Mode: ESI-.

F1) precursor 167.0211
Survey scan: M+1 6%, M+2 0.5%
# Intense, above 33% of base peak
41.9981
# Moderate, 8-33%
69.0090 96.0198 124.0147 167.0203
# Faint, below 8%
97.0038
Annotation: Neutral formula C5H4N4O3 ([M-H]-); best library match Uric acid, SMILES Oc1nc(O)nc2[nH]c(O)nc12. Elutes at 1.5 min. Collision energy 35.
Assigned peaks: 167.0203 C5H3N4O3- precursor; 124.0147 C4H2N3O2- loss of HNCO; 97.0038 C3HN2O2- loss of C2H2N2O; 96.0198 C3H2N3O- loss of C2HNO2; 69.0090 C2HN2O- loss of C3H2N2O2; 41.9981 CNO- loss of C4H3N3O2

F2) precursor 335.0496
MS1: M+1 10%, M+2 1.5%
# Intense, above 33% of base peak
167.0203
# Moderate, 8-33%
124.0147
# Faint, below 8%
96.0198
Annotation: Ion formula C10H7N8O6-; adduct and structure open. Elutes at 1.5 min. Collision energy 35.
Assigned peaks: 167.0203 C5H3N4O3- loss of C5H4N4O3; 124.0147 C4H2N3O2-; 96.0198 C3H2N3O-

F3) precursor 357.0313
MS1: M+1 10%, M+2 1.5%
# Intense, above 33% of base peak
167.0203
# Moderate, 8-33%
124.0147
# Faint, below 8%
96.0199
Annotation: Ion formula C10H6N8NaO6-; adduct and structure open. This ion alone may not settle the call. Elutes at 1.5 min. Collision energy 35.
Assigned peaks: 167.0203 C5H3N4O3- loss of C5H3N4NaO3; 124.0147 C4H2N3O2-; 96.0199 C3H2N3O-

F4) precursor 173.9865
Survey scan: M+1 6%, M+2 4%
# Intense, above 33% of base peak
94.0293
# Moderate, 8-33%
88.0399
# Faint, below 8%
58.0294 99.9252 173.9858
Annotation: Likely formula C5H5NO4S ([M-H]-, ion C5H4NO4S-). Elutes at 1.5 min. Collision energy 35.
Assigned peaks: 173.9858 C5H4NO4S- precursor; 94.0293 C5H4NO- loss of SO3; 58.0294 C2H4NO- loss of C3O3S

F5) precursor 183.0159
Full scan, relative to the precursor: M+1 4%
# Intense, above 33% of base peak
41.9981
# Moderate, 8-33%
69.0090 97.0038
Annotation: Likely formula C5H4N4O4 ([M-H]-, ion C5H3N4O4-). Elutes at 1.5 min. Collision energy 35.
Candidates for C5H4N4O4 [M-H]-, with the chance of each: 1,3,6,8-Tetraazaspiro[4.4]nonane-2,4,7,9-tetrone, O=C1NC(=O)C2(N1)NC(=O)NC2=O: 0.24; 5-Hydroxyisourate, O=C1N=C(O)C2(O)NC(O)=NC2=N1: 0.18; O=C1NC(=O)C23NC(=O)NC2(N1)O3: 0.08; 4-hydroxy-3,9-dihydropurine-2,6,8-trione, O=C1N=C2C(=O)NC(=O)NC2(O)N1: 0.03; something else: 0.47
Assigned peaks: 97.0038 C3HN2O2- loss of C2H2N2O2; 69.0090 C2HN2O- loss of C3H2N2O3; 41.9981 CNO- loss of C4H3N3O3

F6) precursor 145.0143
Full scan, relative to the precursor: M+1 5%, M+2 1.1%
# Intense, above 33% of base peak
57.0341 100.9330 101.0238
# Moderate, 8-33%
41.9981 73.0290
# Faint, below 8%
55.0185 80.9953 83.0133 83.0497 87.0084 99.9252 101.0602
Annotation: Likely formula C5H6O5 ([M-H]-, ion C5H5O5-). Elutes at 1.5 min. Collision energy 35.
Candidates for C5H6O5 [M-H]-, with the chance of each: Alpha-ketoglutaric acid, O=C(O)CCC(=O)C(=O)O: 0.50; 2-formyl-2-methylpropanedioic acid, CC(C=O)(C(=O)O)C(=O)O: 0.03; something else: 0.47
Assigned peaks: 101.0238 C4H5O3- loss of CO2; 83.0133 C4H3O2- loss of CH2O3; 73.0290 C3H5O2- loss of C2O3; 57.0341 C3H5O- loss of C2O4; 55.0185 C3H3O- loss of C2H2O4

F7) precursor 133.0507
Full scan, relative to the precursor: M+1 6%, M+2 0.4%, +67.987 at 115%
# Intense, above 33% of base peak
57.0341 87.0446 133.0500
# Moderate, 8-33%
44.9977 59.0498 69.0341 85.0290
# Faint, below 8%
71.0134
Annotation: Ion formula C5H9O4-; adduct and structure open. Elutes at 1.5 min. Collision energy 35.
Assigned peaks: 133.0500 C5H9O4- precursor; 87.0446 C4H7O2- loss of CH2O2; 85.0290 C4H5O2- loss of CH4O2; 71.0134 C3H3O2- loss of C2H6O2; 69.0341 C4H5O- loss of CH2O2 + H2O; 59.0498 C3H7O- loss of C2H2O3; 57.0341 C3H5O- loss of C2H4O3; 44.9977 CHO2- loss of C4H8O2

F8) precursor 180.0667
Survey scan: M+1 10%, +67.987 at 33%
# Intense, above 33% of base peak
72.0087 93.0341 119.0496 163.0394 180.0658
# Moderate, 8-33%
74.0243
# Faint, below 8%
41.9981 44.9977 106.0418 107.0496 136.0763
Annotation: Putatively Tyrosine (C9H11NO3, [M-H]-): NC(Cc1ccc(O)cc1)C(=O)O. Elutes at 1.7 min. Collision energy 35.
Assigned peaks: 180.0658 C9H10NO3- precursor; 163.0394 C9H7O3- loss of NH3; 119.0496 C8H7O- loss of CH3NO2; 93.0341 C6H5O- loss of C3H5NO2; 74.0243 C2H4NO2- glycinate; 72.0087 C2H2NO2- loss of C7H8O

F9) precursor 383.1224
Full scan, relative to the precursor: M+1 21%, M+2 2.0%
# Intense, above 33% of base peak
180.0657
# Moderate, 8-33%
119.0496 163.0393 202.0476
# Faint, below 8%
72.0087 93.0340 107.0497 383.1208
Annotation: Level 2: Tyrosine | C9H11NO3 | [2M+Na-2H]- | NC(Cc1ccc(O)cc1)C(=O)O. Elutes at 1.7 min. Collision energy 35.
Assigned peaks: 383.1208 C18H20N2NaO6- precursor; 202.0476 C9H9NNaO3- loss of C9H11NO3; 180.0657 C9H10NO3-; 163.0393 C9H7O3-; 119.0496 C8H7O-; 93.0340 C6H5O-; 72.0087 C2H2NO2-

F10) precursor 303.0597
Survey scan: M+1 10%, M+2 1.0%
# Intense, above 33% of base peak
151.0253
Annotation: Ion formula C10H7N8O4-; adduct and structure open. Elutes at 1.7 min. Collision energy 35.
Assigned peaks: 151.0253 C5H3N4O2- loss of C5H4N4O2

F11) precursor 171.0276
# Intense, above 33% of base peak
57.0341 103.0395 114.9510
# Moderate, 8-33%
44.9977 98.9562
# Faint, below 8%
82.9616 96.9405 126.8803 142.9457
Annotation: Likely formula C4H8O3 ([M-H+HCOONa]-, ion C5H8NaO5-). This ion alone may not settle the call. Elutes at 2.6 min. Collision energy 35.
Assigned peaks: 103.0395 C4H7O3- loss of CHNaO2; 57.0341 C3H5O- loss of C2H3NaO4; 44.9977 CHO2- loss of C4H7NaO3

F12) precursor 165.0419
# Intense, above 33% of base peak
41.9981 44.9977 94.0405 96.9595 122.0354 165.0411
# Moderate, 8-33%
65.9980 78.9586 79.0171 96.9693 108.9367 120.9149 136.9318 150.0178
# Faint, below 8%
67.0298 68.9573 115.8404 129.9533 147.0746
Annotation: Ion formula C6H5N4O2-; adduct and structure open. Elutes at 3.8 min. Collision energy 35.
Assigned peaks: 165.0411 C6H5N4O2- precursor; 122.0354 C5H4N3O- loss of HNCO; 94.0405 C4H4N3- loss of C2HNO2; 79.0171 C3HN3-•; 67.0298 C3H3N2- loss of C3H2N2O2; 65.9980 C3NO- loss of C3H5N3O; 44.9977 CHO2- loss of C5H4N4; 41.9981 CNO- loss of C5H5N3O

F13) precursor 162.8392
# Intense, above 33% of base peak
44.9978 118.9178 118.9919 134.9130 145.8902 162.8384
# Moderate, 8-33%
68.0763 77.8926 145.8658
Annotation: Unassigned. Elutes at 4.4 min. Collision energy 35.

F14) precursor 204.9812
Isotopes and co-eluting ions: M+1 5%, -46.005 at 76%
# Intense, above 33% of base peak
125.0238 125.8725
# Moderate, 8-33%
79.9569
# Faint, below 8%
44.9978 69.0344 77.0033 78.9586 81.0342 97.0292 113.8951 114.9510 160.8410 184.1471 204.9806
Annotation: Ion formula C6H5O6S-; adduct and structure open. Elutes at 5.0 min. Collision energy 35.
Assigned peaks: 204.9806 C6H5O6S- precursor; 125.0238 C6H5O3- loss of SO3; 97.0292 C5H5O2- loss of CO4S; 81.0342 C5H5O- loss of CO5S; 69.0344 C4H5O- loss of C2O5S; 44.9978 CHO2- loss of C5H4O4S

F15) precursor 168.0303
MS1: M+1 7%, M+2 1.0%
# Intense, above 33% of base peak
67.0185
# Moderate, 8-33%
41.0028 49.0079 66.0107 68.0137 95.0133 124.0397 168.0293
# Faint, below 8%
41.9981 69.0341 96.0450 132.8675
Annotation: Putatively N-(2-furoyl)glycine (C7H7NO4, [M-H]-): O=C(O)CNC(=O)c1ccco1 A positional isomer or stereoisomer could give the same spectrum. Elutes at 5.1 min. Collision energy 35.
Assigned peaks: 168.0293 C7H6NO4- precursor; 124.0397 C6H6NO2- loss of CO2; 96.0450 C5H6NO- loss of C2O3; 95.0133 C5H3O2- loss of C2H3NO2; 69.0341 C4H5O- loss of C3HNO3; 68.0137 C3H2NO- loss of C4H4O3; 67.0185 C4H3O- loss of C3H3NO3; 66.0107 C4H2O-•; 49.0079 C4H- loss of C3H5NO4; 41.0028 C2HO- loss of C5H5NO3

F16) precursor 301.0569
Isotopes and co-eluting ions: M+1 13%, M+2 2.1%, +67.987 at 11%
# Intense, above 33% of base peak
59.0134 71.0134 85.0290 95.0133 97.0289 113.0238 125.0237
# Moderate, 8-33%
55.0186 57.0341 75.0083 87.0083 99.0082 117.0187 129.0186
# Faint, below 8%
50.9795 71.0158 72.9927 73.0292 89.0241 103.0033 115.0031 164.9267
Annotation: Likely formula C12H14O9 ([M-H]-, ion C12H13O9-). Elutes at 5.3 min. Collision energy 35.
Candidates for C12H14O9 [M-H]-, with the chance of each: O=C(O)C1OC(Oc2ccc(O)cc2O)C(O)C(O)C1O: 0.11; O=C(O)C1OC(Oc2cc(O)cc(O)c2)C(O)C(O)C1O: 0.08; Cc1occc(=O)c1OC1OC(C(=O)O)C(O)C(O)C1O (in silico): 0.03; something else: 0.78
Assigned peaks: 129.0186 C5H5O4- loss of C7H8O5; 125.0237 C6H5O3- loss of C6H8O6; 117.0187 C4H5O4- loss of C8H8O5; 115.0031 C4H3O4- loss of C8H10O5; 113.0238 C5H5O3- loss of C7H8O6; 103.0033 C3H3O4- loss of C9H10O5; 99.0082 C4H3O3-; 97.0289 C5H5O2-; 95.0133 C5H3O2-; 89.0241 C3H5O3-; 87.0083 C3H3O3-; 85.0290 C4H5O2-; 75.0083 C2H3O3-; 73.0292 C3H5O2-; 72.9927 C2HO3-; 71.0134 C3H3O2-; 59.0134 C2H3O2-; 57.0341 C3H5O-; 55.0186 C3H3O-

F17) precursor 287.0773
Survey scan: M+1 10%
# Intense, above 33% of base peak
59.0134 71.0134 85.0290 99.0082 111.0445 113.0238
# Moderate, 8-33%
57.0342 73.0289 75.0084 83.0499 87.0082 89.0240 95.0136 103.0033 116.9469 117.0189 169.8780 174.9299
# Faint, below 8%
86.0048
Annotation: Likely formula C12H16O8 ([M-H]-, ion C12H15O8-). Likely class: Organooxygen compounds. Elutes at 5.4 min. Collision energy 35.
Candidates for C12H16O8 [M-H]-, with the chance of each: CC1=C(OC2OC(C(=O)O)C(O)C(O)C2O)C(=O)CC1 (in silico): 0.06; CC=CC=CC(=O)OC1OC(C(=O)O)C(O)C(O)C1O (in silico): 0.03; CC(C=O)=CC=COC1OC(C(=O)O)C(O)C(O)C1O (in silico): 0.03; O=C1CCCC=C1OC1OC(C(=O)O)C(O)C(O)C1O (in silico): 0.03; something else: 0.85
Assigned peaks: 117.0189 C4H5O4- loss of C8H10O4; 113.0238 C5H5O3- loss of C7H10O5; 111.0445 C6H7O2- loss of C6H8O6; 103.0033 C3H3O4- loss of C9H12O4; 99.0082 C4H3O3- loss of C8H12O5; 95.0136 C5H3O2- loss of C7H12O6; 89.0240 C3H5O3- loss of C9H10O5; 87.0082 C3H3O3-; 85.0290 C4H5O2-; 83.0499 C5H7O-; 75.0084 C2H3O3-; 73.0289 C3H5O2-; 71.0134 C3H3O2-; 59.0134 C2H3O2-; 57.0342 C3H5O-

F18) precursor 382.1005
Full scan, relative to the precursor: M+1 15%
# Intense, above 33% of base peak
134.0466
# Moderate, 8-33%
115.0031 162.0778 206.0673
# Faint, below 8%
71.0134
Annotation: Level 2: S-N6-succinyladenosine | C14H17N5O8 | [M-H]- | O=C(O)CC(Nc1ncnc2c1ncn2C1OC(CO)C(O)C1O)C(=O)O No standard was run, so an isomer is possible. Elutes at 5.6 min. Collision energy 35.
Assigned peaks: 206.0673 C8H8N5O2- loss of C6H8O6; 162.0778 C7H8N5-; 134.0466 C5H4N5- deprotonated adenine; 115.0031 C4H3O4-; 71.0134 C3H3O2-

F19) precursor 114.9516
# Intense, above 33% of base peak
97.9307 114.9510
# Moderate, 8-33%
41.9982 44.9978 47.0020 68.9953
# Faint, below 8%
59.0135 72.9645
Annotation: No annotation. Elutes at 5.6 min. Collision energy 35.

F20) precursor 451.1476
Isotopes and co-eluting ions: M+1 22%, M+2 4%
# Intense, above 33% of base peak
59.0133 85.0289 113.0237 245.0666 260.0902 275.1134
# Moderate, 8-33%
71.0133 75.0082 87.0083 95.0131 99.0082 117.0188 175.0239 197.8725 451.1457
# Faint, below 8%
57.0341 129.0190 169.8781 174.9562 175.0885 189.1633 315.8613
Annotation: Likely formula C19H24N4O9 ([M-H]-, ion C19H23N4O9-). Likely class: Organooxygen compounds. Elutes at 5.7 min. Collision energy 35.
Candidates for C19H24N4O9 [M-H]-, with the chance of each: COc1cc(Cc2cnc(N)nc2N)cc(OC)c1OC1OC(C(=O)O)C(O)C(O)C1O (in silico): 0.09; COc1cc(Cc2cnc(N)nc2N)cc(OC2OC(C(=O)O)C(O)C(O)C2O)c1OC (in silico): 0.03; something else: 0.88
Assigned peaks: 451.1457 C19H23N4O9- precursor; 275.1134 C13H15N4O3- loss of C6H8O6; 260.0902 C12H12N4O3-•; 245.0666 C11H9N4O3-; 175.0239 C6H7O6-; 117.0188 C4H5O4-; 113.0237 C5H5O3-; 99.0082 C4H3O3-; 95.0131 C5H3O2-; 87.0083 C3H3O3-; 85.0289 C4H5O2-; 75.0082 C2H3O3-; 71.0133 C3H3O2-; 59.0133 C2H3O2-; 57.0341 C3H5O-

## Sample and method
Source: Homo sapiens
MS platform: Thermo Orbitrap Fusion Lumos Tribrid
Material: bone marrow serum
Time: day 28 after CAR T infusion
Treatment: CD19 CAR T cell therapy
Clinical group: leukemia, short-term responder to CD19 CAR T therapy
Method: reversed-phase negative
Run details: outcome: Short term responders
Dataset: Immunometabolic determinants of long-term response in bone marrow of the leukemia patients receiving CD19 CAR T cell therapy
